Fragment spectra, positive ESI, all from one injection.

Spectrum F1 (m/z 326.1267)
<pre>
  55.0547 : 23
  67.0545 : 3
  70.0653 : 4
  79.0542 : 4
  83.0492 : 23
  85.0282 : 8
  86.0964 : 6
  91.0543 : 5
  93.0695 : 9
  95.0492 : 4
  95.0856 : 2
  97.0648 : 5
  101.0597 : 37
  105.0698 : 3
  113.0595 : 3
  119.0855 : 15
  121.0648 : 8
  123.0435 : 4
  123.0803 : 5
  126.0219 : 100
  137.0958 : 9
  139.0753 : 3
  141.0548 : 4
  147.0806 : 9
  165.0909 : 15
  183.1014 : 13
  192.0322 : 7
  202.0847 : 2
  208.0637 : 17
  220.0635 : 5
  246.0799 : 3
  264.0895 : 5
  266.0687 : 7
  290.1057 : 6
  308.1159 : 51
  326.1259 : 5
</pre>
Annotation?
Ion formula C12H24NO7S+; adduct and structure open. Class: Fatty Acyls. Observed at 3.6 min.

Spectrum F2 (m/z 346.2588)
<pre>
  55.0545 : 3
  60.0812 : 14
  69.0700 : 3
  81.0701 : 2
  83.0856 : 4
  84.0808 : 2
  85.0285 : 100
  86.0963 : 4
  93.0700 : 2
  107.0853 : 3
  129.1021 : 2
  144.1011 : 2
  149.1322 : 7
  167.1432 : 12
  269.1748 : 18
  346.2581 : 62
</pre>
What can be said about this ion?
Fragments are those of a acylcarnitine. Mass fits CAR 11:0;O, C18H35NO5, as [M+H]+. Observed at 3.6 min.

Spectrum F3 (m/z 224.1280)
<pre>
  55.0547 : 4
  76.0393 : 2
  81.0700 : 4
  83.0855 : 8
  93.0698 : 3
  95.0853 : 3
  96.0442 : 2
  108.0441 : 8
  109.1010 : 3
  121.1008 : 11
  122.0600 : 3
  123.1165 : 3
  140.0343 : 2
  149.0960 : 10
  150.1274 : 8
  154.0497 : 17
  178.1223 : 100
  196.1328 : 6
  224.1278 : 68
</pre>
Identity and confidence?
Ion formula C12H18NO3+; adduct and structure open. Class: Carboxylic acids and derivatives. Observed at 3.7 min.

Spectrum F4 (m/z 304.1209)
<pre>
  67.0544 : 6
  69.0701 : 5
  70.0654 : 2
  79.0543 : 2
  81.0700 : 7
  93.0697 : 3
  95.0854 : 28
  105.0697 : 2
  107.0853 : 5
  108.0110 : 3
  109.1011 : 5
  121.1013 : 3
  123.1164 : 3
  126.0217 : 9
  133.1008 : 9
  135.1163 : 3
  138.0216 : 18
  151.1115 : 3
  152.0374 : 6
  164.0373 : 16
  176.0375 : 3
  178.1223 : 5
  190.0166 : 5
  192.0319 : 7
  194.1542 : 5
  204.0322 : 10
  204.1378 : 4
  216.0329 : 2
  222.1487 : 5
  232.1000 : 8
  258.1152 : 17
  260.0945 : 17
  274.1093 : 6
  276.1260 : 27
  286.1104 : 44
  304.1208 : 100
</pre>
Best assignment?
Assigned ions: 286.1104 C13H20NO4S+, 276.1260 C12H22NO4S+, 260.0945 C11H18NO4S+, 258.1152 C12H20NO3S+, 138.0216 C3H8NO3S+, 95.0854 C7H11+. Ion formula C13H22NO5S+; adduct and structure open. Observed at 3.7 min.

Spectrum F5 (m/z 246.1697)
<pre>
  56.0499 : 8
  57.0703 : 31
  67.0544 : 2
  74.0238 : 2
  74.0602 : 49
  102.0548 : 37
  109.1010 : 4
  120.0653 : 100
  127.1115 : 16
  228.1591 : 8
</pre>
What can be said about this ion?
Ion formula C12H24NO4+; adduct and structure open. Class: Carboxylic acids and derivatives. Observed at 3.8 min.

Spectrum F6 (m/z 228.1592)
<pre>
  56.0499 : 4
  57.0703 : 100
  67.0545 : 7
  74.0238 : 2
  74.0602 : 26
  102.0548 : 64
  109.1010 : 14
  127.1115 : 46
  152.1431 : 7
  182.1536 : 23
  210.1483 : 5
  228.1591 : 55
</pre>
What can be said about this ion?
Likely formula C12H21NO3 ([M+H]+, ion C12H22NO3+). Class: Carboxylic acids and derivatives. Observed at 3.8 min.
Candidates, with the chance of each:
- C8-homoserine lactone, CCCCCCCC(=O)NC1CCOC1=O as [M+H]+ 0.30
- N-(octanoyl)-homoserine, CCCCCCCC(=O)NC(CCO)C(=O)O as [M+H-H2O]+ 0.04
- other 0.66

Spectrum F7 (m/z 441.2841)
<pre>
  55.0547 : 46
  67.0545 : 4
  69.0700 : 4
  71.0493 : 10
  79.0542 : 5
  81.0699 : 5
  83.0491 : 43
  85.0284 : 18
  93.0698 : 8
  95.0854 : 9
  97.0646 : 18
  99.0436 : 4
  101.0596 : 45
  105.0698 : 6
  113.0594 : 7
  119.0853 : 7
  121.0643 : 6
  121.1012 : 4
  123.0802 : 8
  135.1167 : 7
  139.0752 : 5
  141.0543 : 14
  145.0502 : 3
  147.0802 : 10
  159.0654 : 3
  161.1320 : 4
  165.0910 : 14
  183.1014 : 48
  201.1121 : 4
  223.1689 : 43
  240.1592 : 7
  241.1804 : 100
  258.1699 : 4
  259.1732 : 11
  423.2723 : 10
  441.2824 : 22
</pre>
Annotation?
Fragments: 241.1804 C14H25O3+, 223.1689 C14H23O2+, 183.1014 C10H15O3+, 101.0596 C5H9O2+, 83.0491 C5H7O+, 55.0547 C4H7+. Ion formula C24H41O7+; adduct and structure open. Observed at 3.9 min.

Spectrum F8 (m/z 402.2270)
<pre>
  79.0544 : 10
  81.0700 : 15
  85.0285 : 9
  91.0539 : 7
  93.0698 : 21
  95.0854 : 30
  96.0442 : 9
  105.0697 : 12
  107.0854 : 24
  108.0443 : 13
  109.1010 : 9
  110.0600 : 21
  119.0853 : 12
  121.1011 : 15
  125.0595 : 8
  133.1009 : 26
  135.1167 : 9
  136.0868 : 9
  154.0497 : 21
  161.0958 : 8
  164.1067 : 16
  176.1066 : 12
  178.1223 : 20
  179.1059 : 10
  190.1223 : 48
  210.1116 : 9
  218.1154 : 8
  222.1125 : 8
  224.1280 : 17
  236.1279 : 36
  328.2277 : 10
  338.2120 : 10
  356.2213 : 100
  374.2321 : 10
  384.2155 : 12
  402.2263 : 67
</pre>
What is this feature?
Ion formula C23H32NO5+; adduct and structure open. Class: Prenol lipids. Observed at 3.9 min.

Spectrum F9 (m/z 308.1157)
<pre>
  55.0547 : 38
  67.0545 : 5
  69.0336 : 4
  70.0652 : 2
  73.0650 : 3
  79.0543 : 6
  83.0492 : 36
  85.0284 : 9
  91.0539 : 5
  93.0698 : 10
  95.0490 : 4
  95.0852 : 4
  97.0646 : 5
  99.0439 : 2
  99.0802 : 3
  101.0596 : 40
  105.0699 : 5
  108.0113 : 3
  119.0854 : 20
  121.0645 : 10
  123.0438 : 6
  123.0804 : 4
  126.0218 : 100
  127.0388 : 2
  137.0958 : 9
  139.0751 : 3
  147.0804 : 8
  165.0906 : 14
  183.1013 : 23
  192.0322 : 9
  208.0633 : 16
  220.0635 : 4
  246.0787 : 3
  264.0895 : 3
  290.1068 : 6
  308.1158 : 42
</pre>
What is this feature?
Ion formula probably C12H22NO6S+. Observed at 3.9 min.

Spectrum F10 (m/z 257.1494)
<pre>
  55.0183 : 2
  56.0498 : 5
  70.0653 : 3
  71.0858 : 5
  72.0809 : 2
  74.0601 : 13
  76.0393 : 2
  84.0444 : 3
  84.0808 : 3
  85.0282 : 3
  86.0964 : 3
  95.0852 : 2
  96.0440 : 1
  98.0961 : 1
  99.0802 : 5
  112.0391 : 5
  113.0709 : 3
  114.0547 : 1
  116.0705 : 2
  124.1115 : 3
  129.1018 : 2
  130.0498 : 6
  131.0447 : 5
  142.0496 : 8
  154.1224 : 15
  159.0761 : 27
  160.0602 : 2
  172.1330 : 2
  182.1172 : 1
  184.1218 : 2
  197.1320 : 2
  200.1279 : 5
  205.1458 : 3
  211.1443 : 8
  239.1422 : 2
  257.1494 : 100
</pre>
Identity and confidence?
Fragment formulas: 159.0761 C6H11N2O3+, 154.1224 C9H16NO+, 74.0601 C3H8NO+. Ion formula C12H21N2O4+; adduct and structure open. Class: Carboxylic acids and derivatives. Observed at 3.9 min.

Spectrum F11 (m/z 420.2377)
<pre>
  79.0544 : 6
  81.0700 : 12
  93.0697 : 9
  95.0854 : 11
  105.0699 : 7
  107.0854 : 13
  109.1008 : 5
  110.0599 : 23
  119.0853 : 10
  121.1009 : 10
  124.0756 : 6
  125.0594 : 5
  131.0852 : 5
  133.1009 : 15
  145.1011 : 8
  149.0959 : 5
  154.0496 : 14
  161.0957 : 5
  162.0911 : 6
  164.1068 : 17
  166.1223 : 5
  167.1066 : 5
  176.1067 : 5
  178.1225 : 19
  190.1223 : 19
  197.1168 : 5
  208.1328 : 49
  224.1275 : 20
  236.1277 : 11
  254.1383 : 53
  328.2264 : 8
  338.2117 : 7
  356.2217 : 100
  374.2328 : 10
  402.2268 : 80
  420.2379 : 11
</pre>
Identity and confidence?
Assigned ions: 402.2268 C23H32NO5+, 356.2217 C22H30NO3+. Likely formula C23H33NO6 ([M+H]+, ion C23H34NO6+). Observed at 3.9 min.

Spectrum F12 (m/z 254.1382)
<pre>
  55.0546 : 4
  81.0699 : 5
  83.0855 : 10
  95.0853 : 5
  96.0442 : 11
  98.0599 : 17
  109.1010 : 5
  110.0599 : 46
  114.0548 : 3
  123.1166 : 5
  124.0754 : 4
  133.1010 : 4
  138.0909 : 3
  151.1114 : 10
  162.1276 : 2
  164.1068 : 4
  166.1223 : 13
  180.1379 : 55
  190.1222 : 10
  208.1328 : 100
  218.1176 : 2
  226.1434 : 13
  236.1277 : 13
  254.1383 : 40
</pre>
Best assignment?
Ion formula C13H20NO4+; adduct and structure open. Observed at 4.0 min.

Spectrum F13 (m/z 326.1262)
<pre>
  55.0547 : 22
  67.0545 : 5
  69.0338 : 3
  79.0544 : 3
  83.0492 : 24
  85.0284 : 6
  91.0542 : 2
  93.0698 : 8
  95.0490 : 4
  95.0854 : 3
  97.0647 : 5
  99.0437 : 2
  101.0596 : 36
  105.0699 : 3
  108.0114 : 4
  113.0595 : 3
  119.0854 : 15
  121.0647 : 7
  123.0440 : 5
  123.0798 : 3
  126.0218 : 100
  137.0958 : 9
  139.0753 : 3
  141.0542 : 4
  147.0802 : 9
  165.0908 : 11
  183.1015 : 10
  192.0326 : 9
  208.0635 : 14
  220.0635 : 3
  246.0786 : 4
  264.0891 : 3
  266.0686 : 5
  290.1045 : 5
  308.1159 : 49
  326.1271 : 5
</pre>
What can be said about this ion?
Peaks explained: 308.1159 C12H22NO6S+, 126.0218 C2H8NO3S+, 119.0854 C9H11+, 101.0596 C5H9O2+, 83.0492 C5H7O+, 55.0547 C4H7+. Ion formula C12H24NO7S+; adduct and structure open. Class: Fatty Acyls. Observed at 4.0 min.

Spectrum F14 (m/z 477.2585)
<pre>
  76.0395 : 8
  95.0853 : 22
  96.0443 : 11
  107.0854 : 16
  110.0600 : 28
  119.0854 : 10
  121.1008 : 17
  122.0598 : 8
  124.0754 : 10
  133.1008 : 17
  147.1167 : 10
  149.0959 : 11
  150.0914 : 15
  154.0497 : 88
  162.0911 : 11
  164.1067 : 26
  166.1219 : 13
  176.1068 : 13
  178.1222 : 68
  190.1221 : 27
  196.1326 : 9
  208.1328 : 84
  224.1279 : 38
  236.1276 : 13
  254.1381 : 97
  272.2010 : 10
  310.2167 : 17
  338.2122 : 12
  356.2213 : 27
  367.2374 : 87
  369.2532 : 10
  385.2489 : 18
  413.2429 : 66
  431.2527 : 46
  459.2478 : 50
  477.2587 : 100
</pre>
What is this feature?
Likely formula C25H36N2O7 ([M+H]+, ion C25H37N2O7+). Observed at 4.0 min.

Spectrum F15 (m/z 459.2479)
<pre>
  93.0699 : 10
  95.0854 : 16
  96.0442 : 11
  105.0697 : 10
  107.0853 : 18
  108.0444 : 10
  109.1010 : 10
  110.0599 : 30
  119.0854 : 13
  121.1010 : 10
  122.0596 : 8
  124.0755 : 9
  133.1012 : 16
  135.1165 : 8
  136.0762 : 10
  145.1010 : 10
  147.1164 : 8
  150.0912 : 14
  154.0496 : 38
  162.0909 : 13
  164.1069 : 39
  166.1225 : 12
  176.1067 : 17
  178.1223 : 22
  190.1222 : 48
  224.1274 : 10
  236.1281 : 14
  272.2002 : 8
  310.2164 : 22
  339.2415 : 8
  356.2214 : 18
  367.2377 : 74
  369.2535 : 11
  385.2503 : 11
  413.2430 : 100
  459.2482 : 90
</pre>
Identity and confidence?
Ion formula C25H35N2O6+; adduct and structure open. Class: Prenol lipids. Observed at 4.1 min.

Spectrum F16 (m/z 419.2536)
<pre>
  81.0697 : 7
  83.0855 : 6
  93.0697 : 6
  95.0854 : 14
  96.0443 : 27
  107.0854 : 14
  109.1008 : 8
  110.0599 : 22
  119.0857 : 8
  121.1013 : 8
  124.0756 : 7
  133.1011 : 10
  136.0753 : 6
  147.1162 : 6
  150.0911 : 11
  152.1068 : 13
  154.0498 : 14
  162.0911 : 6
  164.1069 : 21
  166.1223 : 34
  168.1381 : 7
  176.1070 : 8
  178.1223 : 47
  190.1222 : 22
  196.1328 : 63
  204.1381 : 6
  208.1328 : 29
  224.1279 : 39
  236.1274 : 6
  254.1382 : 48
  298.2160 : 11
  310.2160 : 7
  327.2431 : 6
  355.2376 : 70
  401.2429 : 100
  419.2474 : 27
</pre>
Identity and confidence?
Likely formula C23H34N2O5 ([M+H]+, ion C23H35N2O5+). Observed at 4.1 min.

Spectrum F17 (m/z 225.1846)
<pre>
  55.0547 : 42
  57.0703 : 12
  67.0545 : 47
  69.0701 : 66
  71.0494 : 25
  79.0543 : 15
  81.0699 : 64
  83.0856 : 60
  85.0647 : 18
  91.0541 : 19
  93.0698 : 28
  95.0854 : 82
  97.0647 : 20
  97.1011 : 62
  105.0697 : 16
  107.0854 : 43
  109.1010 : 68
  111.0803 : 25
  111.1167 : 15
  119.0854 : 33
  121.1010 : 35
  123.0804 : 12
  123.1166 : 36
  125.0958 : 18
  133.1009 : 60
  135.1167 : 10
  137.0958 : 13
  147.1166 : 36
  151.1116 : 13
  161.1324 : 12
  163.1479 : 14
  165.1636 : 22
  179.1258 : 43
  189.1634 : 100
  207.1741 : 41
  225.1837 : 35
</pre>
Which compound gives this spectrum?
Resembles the [M+H-H2O]+ spectrum of 16-hydroxypalmitic acid (O=C(O)CCCCCCCCCCCCCCCO, m/z 255.2319); the precursor differs by -C2H6. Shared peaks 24, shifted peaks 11. That gives C14H25O2+. The link is tentative. Observed at 4.1 min.

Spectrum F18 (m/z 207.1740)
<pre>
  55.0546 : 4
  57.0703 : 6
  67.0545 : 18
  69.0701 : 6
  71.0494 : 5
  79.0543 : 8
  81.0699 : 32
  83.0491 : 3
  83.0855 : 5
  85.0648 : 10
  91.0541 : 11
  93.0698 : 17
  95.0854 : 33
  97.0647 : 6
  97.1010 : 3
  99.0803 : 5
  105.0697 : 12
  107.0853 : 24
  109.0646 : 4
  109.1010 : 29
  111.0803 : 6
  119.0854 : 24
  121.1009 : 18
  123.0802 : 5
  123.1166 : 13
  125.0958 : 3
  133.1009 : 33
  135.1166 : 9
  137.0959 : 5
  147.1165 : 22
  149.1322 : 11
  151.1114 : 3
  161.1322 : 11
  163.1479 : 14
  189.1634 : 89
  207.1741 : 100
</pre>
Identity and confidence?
Main product ions: 189.1634 C14H21+, 95.0854 C7H11+. Ion formula C14H23O+; adduct and structure open. Co-elutes with F17, which gives this ion as a fragment: possibly formed in the source. Observed at 4.1 min.

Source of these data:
Source given for the study: environmental samples
Acquired on: Q Exactive
Sample: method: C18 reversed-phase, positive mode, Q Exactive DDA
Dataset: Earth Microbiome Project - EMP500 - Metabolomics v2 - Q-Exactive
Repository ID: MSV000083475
